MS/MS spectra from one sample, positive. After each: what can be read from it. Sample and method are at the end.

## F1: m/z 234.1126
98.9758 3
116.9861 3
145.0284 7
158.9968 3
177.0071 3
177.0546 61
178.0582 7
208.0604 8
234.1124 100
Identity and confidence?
Ion formula C13H16NO3+; adduct and structure open. Eluted at 80 s.
Assigned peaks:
  145.0284 = C9H5O2+
  177.0546 = C10H9O3+
  234.1124 = C13H16NO3+ (precursor)

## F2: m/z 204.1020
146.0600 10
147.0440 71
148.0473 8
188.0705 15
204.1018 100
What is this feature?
Ion formula C12H14NO2+; adduct and structure open. Eluted at 71 s.
Assigned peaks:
  146.0600 = C9H8NO+
  147.0440 = C9H7O2+
  188.0705 = C11H10NO2+
  204.1018 = C12H14NO2+ (precursor)

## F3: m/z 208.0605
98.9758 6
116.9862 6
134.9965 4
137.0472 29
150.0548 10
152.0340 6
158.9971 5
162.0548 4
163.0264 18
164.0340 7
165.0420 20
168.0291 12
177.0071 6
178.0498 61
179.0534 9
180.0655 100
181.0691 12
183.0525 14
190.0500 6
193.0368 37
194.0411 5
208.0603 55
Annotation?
Ion formula C10H10NO4+; adduct and structure open. Eluted at 68 s.
Assigned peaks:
  137.0472 = C7H7NO2+•
  150.0548 = C8H8NO2+
  152.0340 = C7H6NO3+
  162.0548 = C9H8NO2+
  163.0264 = C8H5NO3+•
  164.0340 = C8H6NO3+
  165.0420 = C8H7NO3+•
  168.0291 = C7H6NO4+
  178.0498 = C9H8NO3+
  180.0655 = C9H10NO3+
  183.0525 = C8H9NO4+•
  190.0500 = C10H8NO3+
  193.0368 = C9H7NO4+•
  208.0603 = C10H10NO4+ (precursor)

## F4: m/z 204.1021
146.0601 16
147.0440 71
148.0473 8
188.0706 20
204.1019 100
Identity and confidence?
Ion formula C12H14NO2+; adduct and structure open. Eluted at 65 s.
Assigned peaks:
  146.0601 = C9H8NO+
  147.0440 = C9H7O2+
  188.0706 = C11H10NO2+
  204.1019 = C12H14NO2+ (precursor)

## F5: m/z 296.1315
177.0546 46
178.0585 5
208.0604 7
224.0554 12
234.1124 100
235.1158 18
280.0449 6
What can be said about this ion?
Ion C15H22NO3S+, likely [M]+ of C15H22NO3S; structure open. Eluted at 78 s.
Structure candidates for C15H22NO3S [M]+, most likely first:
  COc1cc(C=CC(=O)NCCC[S+](C)C)ccc1O (in silico) 0.23
  something else 0.77
Assigned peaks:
  177.0546 = C10H9O3+
  234.1124 = C13H16NO3+

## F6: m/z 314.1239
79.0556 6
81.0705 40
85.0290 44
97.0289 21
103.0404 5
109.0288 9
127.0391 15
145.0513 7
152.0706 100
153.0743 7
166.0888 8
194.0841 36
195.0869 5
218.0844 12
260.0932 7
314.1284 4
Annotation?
Ion C14H20NO7+, likely [M+H]+ of C14H19NO7; structure open. Eluted at 58 s.
Structure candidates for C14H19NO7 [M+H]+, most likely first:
  O=C1C2CC=CCC2C(=O)N1C1OC(CO)C(O)C(O)C1O (in silico) 0.20
  something else 0.80
Assigned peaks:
  81.0705 = C6H9+
  85.0290 = C4H5O2+
  97.0289 = C5H5O2+
  109.0288 = C6H5O2+
  127.0391 = C6H7O3+
  152.0706 = C8H10NO2+
  260.0932 = C14H14NO4+

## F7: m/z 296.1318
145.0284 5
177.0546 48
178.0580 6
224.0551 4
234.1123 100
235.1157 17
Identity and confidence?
Ion C15H22NO3S+, likely [M]+ of C15H22NO3S; structure open. Eluted at 72 s.
Structure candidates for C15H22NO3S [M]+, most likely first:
  COc1cc(C=CC(=O)NCCC[S+](C)C)ccc1O (in silico) 0.23
  something else 0.77
Assigned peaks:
  145.0284 = C9H5O2+
  177.0546 = C10H9O3+
  234.1123 = C13H16NO3+

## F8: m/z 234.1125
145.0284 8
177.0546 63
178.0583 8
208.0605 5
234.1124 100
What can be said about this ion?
Ion formula C13H16NO3+; adduct and structure open. Eluted at 68 s.
Assigned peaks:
  145.0284 = C9H5O2+
  177.0546 = C10H9O3+
  234.1124 = C13H16NO3+ (precursor)

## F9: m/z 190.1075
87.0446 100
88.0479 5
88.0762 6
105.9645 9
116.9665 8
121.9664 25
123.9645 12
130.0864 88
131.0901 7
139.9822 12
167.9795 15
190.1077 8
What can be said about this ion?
Ion formula C8H16NO4+; adduct and structure open. Likely class: Carboxylic acids and derivatives. Eluted at 75 s.
Assigned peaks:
  87.0446 = C4H7O2+
  88.0762 = C4H10NO+
  130.0864 = C6H12NO2+
  190.1077 = C8H16NO4+ (precursor)

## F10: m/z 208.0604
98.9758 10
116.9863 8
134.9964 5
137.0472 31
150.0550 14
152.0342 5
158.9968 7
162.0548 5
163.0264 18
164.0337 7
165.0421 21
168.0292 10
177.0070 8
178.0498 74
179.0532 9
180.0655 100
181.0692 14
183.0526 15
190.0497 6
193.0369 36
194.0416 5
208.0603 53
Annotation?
Ion formula C10H10NO4+; adduct and structure open. Eluted at 75 s.
Assigned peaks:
  137.0472 = C7H7NO2+•
  150.0550 = C8H8NO2+
  152.0342 = C7H6NO3+
  162.0548 = C9H8NO2+
  163.0264 = C8H5NO3+•
  164.0337 = C8H6NO3+
  165.0421 = C8H7NO3+•
  168.0292 = C7H6NO4+
  178.0498 = C9H8NO3+
  180.0655 = C9H10NO3+
  183.0526 = C8H9NO4+•
  190.0497 = C10H8NO3+
  193.0369 = C9H7NO4+•
  208.0603 = C10H10NO4+ (precursor)

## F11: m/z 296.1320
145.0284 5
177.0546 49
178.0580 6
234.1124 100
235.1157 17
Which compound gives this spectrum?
Ion C15H22NO3S+, likely [M]+ of C15H22NO3S; structure open. Eluted at 66 s.
Structure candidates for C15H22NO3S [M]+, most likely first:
  COc1cc(C=CC(=O)NCCC[S+](C)C)ccc1O (in silico) 0.23
  something else 0.77
Assigned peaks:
  145.0284 = C9H5O2+
  177.0546 = C10H9O3+
  234.1124 = C13H16NO3+

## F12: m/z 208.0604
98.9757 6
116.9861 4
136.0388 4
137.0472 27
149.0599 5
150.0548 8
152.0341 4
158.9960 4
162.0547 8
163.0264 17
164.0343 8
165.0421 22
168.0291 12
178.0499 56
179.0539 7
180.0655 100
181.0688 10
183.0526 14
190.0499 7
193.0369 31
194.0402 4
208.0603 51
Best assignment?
Ion formula C10H10NO4+; adduct and structure open. Eluted at 62 s.
Assigned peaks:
  136.0388 = C7H6NO2+
  137.0472 = C7H7NO2+•
  149.0599 = C9H9O2+
  150.0548 = C8H8NO2+
  152.0341 = C7H6NO3+
  162.0547 = C9H8NO2+
  163.0264 = C8H5NO3+•
  164.0343 = C8H6NO3+
  165.0421 = C8H7NO3+•
  168.0291 = C7H6NO4+
  178.0499 = C9H8NO3+
  180.0655 = C9H10NO3+
  183.0526 = C8H9NO4+•
  190.0499 = C10H8NO3+
  193.0369 = C9H7NO4+•
  208.0603 = C10H10NO4+ (precursor)

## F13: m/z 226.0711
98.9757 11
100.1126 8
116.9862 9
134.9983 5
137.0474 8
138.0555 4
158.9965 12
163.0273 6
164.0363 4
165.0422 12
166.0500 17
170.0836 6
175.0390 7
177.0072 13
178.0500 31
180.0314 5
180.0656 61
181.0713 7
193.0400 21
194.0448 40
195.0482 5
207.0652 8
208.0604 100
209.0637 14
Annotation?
Ion C10H12NO5+, likely [M+H]+ of C10H11NO5; structure open. Eluted at 63 s.
Assigned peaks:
  138.0555 = C7H8NO2+
  165.0422 = C8H7NO3+•
  166.0500 = C8H8NO3+
  178.0500 = C9H8NO3+
  180.0656 = C9H10NO3+
  194.0448 = C9H8NO4+
  208.0604 = C10H10NO4+

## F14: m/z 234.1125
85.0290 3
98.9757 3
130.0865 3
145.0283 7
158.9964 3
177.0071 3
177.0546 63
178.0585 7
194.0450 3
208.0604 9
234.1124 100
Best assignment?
Ion formula C13H16NO3+; adduct and structure open. Eluted at 74 s.
Assigned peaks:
  85.0290 = C4H5O2+
  130.0865 = C6H12NO2+
  145.0283 = C9H5O2+
  177.0546 = C10H9O3+
  234.1124 = C13H16NO3+ (precursor)

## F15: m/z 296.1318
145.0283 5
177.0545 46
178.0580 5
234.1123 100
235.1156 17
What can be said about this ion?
Ion C15H22NO3S+, likely [M]+ of C15H22NO3S; structure open. Eluted at 60 s.
Structure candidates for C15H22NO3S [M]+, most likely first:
  COc1cc(C=CC(=O)NCCC[S+](C)C)ccc1O (in silico) 0.23
  something else 0.77
Assigned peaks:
  145.0283 = C9H5O2+
  177.0545 = C10H9O3+
  234.1123 = C13H16NO3+

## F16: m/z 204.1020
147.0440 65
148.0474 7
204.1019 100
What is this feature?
Ion formula C12H14NO2+; adduct and structure open. Eluted at 77 s.
Assigned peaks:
  147.0440 = C9H7O2+
  204.1019 = C12H14NO2+ (precursor)

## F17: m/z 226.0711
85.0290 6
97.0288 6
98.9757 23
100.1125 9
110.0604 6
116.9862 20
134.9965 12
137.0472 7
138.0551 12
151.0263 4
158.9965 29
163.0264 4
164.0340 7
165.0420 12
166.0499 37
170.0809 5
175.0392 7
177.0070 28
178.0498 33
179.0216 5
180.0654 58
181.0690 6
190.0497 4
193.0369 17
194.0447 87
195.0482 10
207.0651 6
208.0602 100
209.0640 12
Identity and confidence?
Ion C10H12NO5+, likely [M+H]+ of C10H11NO5; structure open. Eluted at 75 s.
Assigned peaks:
  85.0290 = C4H5O2+
  97.0288 = C5H5O2+
  110.0604 = C6H8NO+
  138.0551 = C7H8NO2+
  164.0340 = C8H6NO3+
  165.0420 = C8H7NO3+•
  166.0499 = C8H8NO3+
  170.0809 = C8H12NO3+
  178.0498 = C9H8NO3+
  180.0654 = C9H10NO3+
  190.0497 = C10H8NO3+
  193.0369 = C9H7NO4+•
  194.0447 = C9H8NO4+
  208.0602 = C10H10NO4+

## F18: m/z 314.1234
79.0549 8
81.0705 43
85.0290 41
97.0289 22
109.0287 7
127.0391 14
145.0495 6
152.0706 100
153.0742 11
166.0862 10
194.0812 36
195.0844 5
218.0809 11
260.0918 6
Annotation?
Ion C14H20NO7+, likely [M+H]+ of C14H19NO7; structure open. Eluted at 70 s.
Structure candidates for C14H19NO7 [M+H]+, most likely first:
  O=C1C2CC=CCC2C(=O)N1C1OC(CO)C(O)C(O)C1O (in silico) 0.20
  something else 0.80
Assigned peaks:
  79.0549 = C6H7+
  81.0705 = C6H9+
  85.0290 = C4H5O2+
  97.0289 = C5H5O2+
  109.0287 = C6H5O2+
  127.0391 = C6H7O3+
  145.0495 = C6H9O4+
  152.0706 = C8H10NO2+
  166.0862 = C9H12NO2+
  194.0812 = C10H12NO3+
  218.0809 = C12H12NO3+
  260.0918 = C14H14NO4+

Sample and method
Organism or sample type: Zea mays
Acquired on: Q-Exactive
Run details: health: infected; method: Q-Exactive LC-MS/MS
Title: 3D-Maize I
Keywords: Maize, Metabolomics, LC-MS/MS
